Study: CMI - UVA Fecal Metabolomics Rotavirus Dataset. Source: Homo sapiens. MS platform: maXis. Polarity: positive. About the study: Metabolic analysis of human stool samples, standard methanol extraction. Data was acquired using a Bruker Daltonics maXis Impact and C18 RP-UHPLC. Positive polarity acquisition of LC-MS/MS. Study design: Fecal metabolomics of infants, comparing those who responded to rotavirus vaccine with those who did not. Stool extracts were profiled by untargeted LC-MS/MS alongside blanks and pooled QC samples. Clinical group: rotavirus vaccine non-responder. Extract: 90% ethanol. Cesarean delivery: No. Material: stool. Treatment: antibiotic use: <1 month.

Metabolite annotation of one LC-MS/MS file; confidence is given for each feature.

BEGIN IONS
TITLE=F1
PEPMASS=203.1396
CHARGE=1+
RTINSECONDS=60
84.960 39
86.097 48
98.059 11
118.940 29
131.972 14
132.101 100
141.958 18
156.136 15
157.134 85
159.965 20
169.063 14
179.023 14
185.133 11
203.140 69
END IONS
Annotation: Likely formula C9H18N2O3 ([M+H]+, ion C9H19N2O3+). Likely class: Carboxylic acids and derivatives.
Structure candidates for C9H18N2O3 [M+H]+, most likely first: Ala-Ile, CCC(C)C(NC(=O)C(C)N)C(=O)O: 0.30; Ala-Leu, CC(C)CC(NC(=O)C(C)N)C(=O)O: 0.24; not listed: 0.46
Assigned peaks: m/z 86.097 C5H12N+; m/z 98.059 C5H8NO+; m/z 132.101 C6H14NO2+ (C3H5NO lost); m/z 157.134 C8H17N2O+ (CH2O2 lost); m/z 203.140 C9H19N2O3+ precursor

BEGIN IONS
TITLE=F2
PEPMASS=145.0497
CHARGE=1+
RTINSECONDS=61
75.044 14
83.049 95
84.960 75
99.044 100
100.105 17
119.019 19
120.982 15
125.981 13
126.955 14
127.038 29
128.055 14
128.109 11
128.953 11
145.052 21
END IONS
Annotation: The ion is C6H9O4+.
Assigned peaks: m/z 75.044 C3H7O2+ (C3H2O2 lost); m/z 83.049 C5H7O+ (CH2O3 lost); m/z 99.044 C5H7O2+ (CH2O2 lost); m/z 127.038 C6H7O3+ (H2O lost)

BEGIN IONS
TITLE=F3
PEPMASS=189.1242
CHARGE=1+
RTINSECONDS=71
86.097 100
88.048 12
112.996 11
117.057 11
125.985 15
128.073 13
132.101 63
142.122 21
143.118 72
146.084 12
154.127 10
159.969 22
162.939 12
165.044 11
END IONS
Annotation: Likely formula C8H16N2O3 ([M+H]+, ion C8H17N2O3+). Likely class: Carboxylic acids and derivatives.
Structure candidates for C8H16N2O3 [M+H]+, most likely first: Gly-Leu, CC(C)CC(NC(=O)CN)C(=O)O: 0.26; Gly-Ile, CCC(C)C(NC(=O)CN)C(=O)O: 0.14; not listed: 0.60
Assigned peaks: m/z 86.097 C5H12N+; m/z 117.057 C8H7N+•; m/z 132.101 C6H14NO2+ (C2H3NO lost); m/z 143.118 C7H15N2O+ (CH2O2 lost)

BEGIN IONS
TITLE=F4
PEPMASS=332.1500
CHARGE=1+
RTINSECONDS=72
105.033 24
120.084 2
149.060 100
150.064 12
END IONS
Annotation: Diethylene glycol dibenzoate, O=C(OCCOCCOC(=O)c1ccccc1)c1ccccc1; C18H18O5, [M+NH4]+. No standard was run. Likely class: Benzene and substituted derivatives.
Structure candidates for C18H18O5 [M+NH4]+, most likely first: Diethylene glycol dibenzoate, O=C(OCCOCCOC(=O)c1ccccc1)c1ccccc1: 0.97; not listed: 0.03
Assigned peaks: m/z 105.033 C7H5O+ benzoyl; m/z 149.060 C9H9O2+ (*CCOC(=O)c1ccccc1)

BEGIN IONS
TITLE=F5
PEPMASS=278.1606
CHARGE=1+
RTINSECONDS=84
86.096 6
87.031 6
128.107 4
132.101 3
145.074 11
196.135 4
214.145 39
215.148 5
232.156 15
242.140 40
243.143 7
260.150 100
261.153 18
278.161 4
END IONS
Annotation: Likely formula C12H23NO6 ([M+H]+, ion C12H24NO6+).
Assigned peaks: m/z 86.096 C5H12N+; m/z 128.107 C7H14NO+; m/z 242.140 C12H20NO4+ (2 H2O lost); m/z 260.150 C12H22NO5+ (H2O lost); m/z 278.161 C12H24NO6+ precursor

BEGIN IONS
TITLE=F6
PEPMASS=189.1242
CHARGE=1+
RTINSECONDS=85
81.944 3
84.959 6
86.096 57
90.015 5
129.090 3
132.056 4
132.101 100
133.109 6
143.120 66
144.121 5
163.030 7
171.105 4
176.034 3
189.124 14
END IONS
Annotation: Gly-Leu, C8H16N2O3, [M+H]+, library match (level 2). SMILES CC(C)CC(NC(=O)CN)C(=O)O Isomers are not excluded. (Carboxylic acids and derivatives).
Assigned peaks: m/z 86.096 C5H12N+; m/z 132.101 C6H14NO2+ (C2H3NO lost); m/z 189.124 C8H17N2O3+ precursor

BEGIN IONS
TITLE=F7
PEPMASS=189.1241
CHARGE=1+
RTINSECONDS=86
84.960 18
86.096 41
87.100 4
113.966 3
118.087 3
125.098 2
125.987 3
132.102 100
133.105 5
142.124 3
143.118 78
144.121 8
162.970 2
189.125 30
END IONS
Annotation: Level 2: Gly-Leu | C8H16N2O3 | [M+H]+ | CC(C)CC(NC(=O)CN)C(=O)O No standard was run, so an isomer is possible. Belongs to Organic acids and derivatives > Carboxylic acids and derivatives.
Assigned peaks: m/z 86.096 C5H12N+; m/z 132.102 C6H14NO2+ (C2H3NO lost); m/z 143.118 C7H15N2O+ (CH2O2 lost); m/z 189.125 C8H17N2O3+ precursor

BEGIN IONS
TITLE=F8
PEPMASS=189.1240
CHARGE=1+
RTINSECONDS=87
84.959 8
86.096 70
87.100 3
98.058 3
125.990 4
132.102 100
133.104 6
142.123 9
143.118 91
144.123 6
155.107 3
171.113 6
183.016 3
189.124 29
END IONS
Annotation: The ion is C8H17N2O3+. Likely class: Carboxylic acids and derivatives.
Assigned peaks: m/z 86.096 C5H12N+; m/z 132.102 C6H14NO2+ (C2H3NO lost); m/z 143.118 C7H15N2O+ (CH2O2 lost); m/z 171.113 C8H15N2O2+ (H2O lost); m/z 189.124 C8H17N2O3+ precursor

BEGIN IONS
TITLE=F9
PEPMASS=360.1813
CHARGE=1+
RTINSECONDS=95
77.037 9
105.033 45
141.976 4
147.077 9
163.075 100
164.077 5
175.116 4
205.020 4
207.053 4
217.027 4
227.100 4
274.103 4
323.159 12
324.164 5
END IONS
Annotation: The ion is C20H26NO5+.
Assigned peaks: m/z 105.033 C7H5O+; m/z 163.075 C10H11O2+

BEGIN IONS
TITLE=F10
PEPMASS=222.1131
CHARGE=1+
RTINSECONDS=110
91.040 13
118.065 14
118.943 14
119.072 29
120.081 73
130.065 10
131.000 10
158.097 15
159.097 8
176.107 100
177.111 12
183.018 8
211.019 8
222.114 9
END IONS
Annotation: Likely formula C12H15NO3 ([M+H]+, ion C12H16NO3+). Likely class: Carboxylic acids and derivatives.
Structure candidates for C12H15NO3 [M+H]+, most likely first: 2-(2-oxopropylamino)-3-phenylpropanoic acid, CC(=O)CNC(Cc1ccccc1)C(=O)O: 0.17; not listed: 0.83
Assigned peaks: m/z 91.040 C3H7O3+; m/z 118.065 C8H8N+; m/z 119.072 C8H9N+•; m/z 120.081 C8H10N+; m/z 130.065 C9H8N+ (C3H8O3 lost); m/z 158.097 C11H12N+ (CH2O2 + H2O lost); m/z 176.107 C11H14NO+ (CH2O2 lost); m/z 222.114 C12H16NO3+ precursor

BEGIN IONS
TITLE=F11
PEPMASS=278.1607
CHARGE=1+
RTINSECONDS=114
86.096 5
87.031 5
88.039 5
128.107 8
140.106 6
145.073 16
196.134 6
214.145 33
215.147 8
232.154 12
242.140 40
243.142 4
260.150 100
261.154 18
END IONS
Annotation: Likely formula C12H23NO6 ([M+H]+, ion C12H24NO6+).
Assigned peaks: m/z 86.096 C5H12N+; m/z 88.039 C3H6NO2+; m/z 128.107 C7H14NO+; m/z 140.106 C8H14NO+; m/z 196.134 C11H18NO2+ (CH6O4 lost); m/z 232.154 C11H22NO4+ (CH2O2 lost); m/z 260.150 C12H22NO5+ (H2O lost)

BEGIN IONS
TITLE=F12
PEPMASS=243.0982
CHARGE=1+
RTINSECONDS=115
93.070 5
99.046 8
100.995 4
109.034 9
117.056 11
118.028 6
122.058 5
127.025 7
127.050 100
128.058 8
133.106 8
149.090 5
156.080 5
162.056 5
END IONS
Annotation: Likely formula C10H14N2O5 ([M+H]+, ion C10H15N2O5+).
Structure candidates for C10H14N2O5 [M+H]+, most likely first: Thymidine, Cc1cn(C2CC(O)C(CO)O2)c(=O)[nH]c1=O: 0.26; Cc1cn(CC2COC(CO)O2)c(=O)[nH]c1=O: 0.05; Cc1cn(CC2OCC(CO)O2)c(=O)[nH]c1=O: 0.03; Cc1cn(C2COC(CO)C2O)c(=O)[nH]c1=O: 0.03; not listed: 0.63
Assigned peaks: m/z 93.070 C7H9+; m/z 117.056 C8H7N+•; m/z 118.028 C7H4NO+; m/z 127.050 C5H7N2O2+

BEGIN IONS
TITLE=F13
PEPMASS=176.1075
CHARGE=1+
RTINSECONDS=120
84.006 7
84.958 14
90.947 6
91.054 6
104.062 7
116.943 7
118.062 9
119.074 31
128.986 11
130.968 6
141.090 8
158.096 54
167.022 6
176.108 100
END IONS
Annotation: The ion is C11H14NO+. May be an in-source fragment.
Assigned peaks: m/z 91.054 C7H7+ (C4H7NO lost); m/z 104.062 C8H8+•; m/z 119.074 C8H9N+•; m/z 158.096 C11H12N+ (H2O lost); m/z 176.108 C11H14NO+ precursor

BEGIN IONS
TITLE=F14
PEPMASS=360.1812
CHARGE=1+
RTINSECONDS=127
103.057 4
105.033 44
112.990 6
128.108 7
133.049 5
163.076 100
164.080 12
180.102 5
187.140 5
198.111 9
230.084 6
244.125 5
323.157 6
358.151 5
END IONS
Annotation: The ion is C20H26NO5+.
Assigned peaks: m/z 105.033 C7H5O+; m/z 128.108 C7H14NO+; m/z 133.049 C5H9O4+; m/z 163.076 C10H11O2+; m/z 180.102 C10H14NO2+

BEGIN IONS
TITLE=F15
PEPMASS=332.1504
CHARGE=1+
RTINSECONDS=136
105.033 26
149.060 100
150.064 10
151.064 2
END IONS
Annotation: Diethylene glycol dibenzoate, O=C(OCCOCCOC(=O)c1ccccc1)c1ccccc1; C18H18O5, [M+NH4]+. No standard was run. Likely class: Benzene and substituted derivatives.
Structure candidates for C18H18O5 [M+NH4]+, most likely first: Diethylene glycol dibenzoate, O=C(OCCOCCOC(=O)c1ccccc1)c1ccccc1: 0.97; not listed: 0.03
Assigned peaks: m/z 105.033 C7H5O+ benzoyl; m/z 149.060 C9H9O2+ (*CCOC(=O)c1ccccc1)

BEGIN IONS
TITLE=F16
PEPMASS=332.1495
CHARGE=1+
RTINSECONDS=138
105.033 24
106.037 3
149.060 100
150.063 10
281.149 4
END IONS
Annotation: Diethylene glycol dibenzoate, O=C(OCCOCCOC(=O)c1ccccc1)c1ccccc1; C18H18O5, [M+NH4]+. No standard was run. Likely class: Benzene and substituted derivatives.
Structure candidates for C18H18O5 [M+NH4]+, most likely first: Diethylene glycol dibenzoate, O=C(OCCOCCOC(=O)c1ccccc1)c1ccccc1: 0.97; not listed: 0.03
Assigned peaks: m/z 105.033 C7H5O+ benzoyl; m/z 149.060 C9H9O2+ (*CCOC(=O)c1ccccc1)

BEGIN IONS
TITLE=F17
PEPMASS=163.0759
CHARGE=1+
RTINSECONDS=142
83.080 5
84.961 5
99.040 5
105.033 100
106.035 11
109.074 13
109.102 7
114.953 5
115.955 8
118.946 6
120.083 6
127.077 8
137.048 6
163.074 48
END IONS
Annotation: The ion is C10H11O2+. May be an in-source fragment.
Assigned peaks: m/z 105.033 C7H5O+ (C3H6O lost); m/z 163.074 C10H11O2+ precursor

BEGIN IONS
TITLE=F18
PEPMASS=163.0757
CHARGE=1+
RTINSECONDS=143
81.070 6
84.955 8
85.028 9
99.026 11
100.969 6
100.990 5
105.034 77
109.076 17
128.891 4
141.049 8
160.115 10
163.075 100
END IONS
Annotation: The ion is C10H11O2+. May be an in-source fragment.
Assigned peaks: m/z 81.070 C6H9+ (C4H2O2 lost); m/z 85.028 C4H5O2+ (C6H6 lost); m/z 105.034 C7H5O+ (C3H6O lost); m/z 163.075 C10H11O2+ precursor

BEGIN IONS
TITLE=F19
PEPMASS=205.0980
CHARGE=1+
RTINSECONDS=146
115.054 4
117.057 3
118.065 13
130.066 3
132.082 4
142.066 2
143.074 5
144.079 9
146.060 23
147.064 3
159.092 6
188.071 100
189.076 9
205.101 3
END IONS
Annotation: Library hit: Tryptophan; C11H12N2O2; [M+H]+; NC(Cc1c[nH]c2ccccc12)C(=O)O. Alternative with the same formula: O=C(O)CNCc1c[nH]c2ccccc12. (Indoles and derivatives).
Assigned peaks: m/z 115.054 C9H7+ (C2H6N2O2 lost); m/z 118.065 C8H8N+ (C3H5NO2 lost); m/z 130.066 C9H8N+ (C2H5NO2 lost); m/z 142.066 C10H8N+ (CH5NO2 lost); m/z 146.060 C9H8NO+ (C2H5NO lost); m/z 159.092 C10H11N2+ (CH2O2 lost); m/z 188.071 C11H10NO2+ (NH3 lost)

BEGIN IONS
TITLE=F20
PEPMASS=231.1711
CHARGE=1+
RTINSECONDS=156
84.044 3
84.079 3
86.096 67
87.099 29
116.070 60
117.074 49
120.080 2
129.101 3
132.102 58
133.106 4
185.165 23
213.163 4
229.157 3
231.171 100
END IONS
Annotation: Likely formula C11H22N2O3 ([M+H]+, ion C11H23N2O3+). Likely class: Carboxylic acids and derivatives.
Structure candidates for C11H22N2O3 [M+H]+, most likely first: Valylleucine, CC(C)CC(NC(=O)C(N)C(C)C)C(=O)O: 0.07; ValylIsoleucine, CCC(C)C(NC(=O)C(N)C(C)C)C(=O)O: 0.07; Leucylvaline, CC(C)CC(N)C(=O)NC(C(=O)O)C(C)C: 0.05; CCCCNCC(=O)NC(C(=O)O)C(C)C: 0.03; 2-(5-aminopentanoylamino)-4-methylpentanoic acid, CC(C)CC(NC(=O)CCCCN)C(=O)O: 0.03; not listed: 0.75
Assigned peaks: m/z 84.044 C4H6NO+; m/z 86.096 C5H12N+; m/z 116.070 C5H10NO2+; m/z 132.102 C6H14NO2+ (C5H9NO lost); m/z 185.165 C10H21N2O+ (CH2O2 lost); m/z 231.171 C11H23N2O3+ precursor
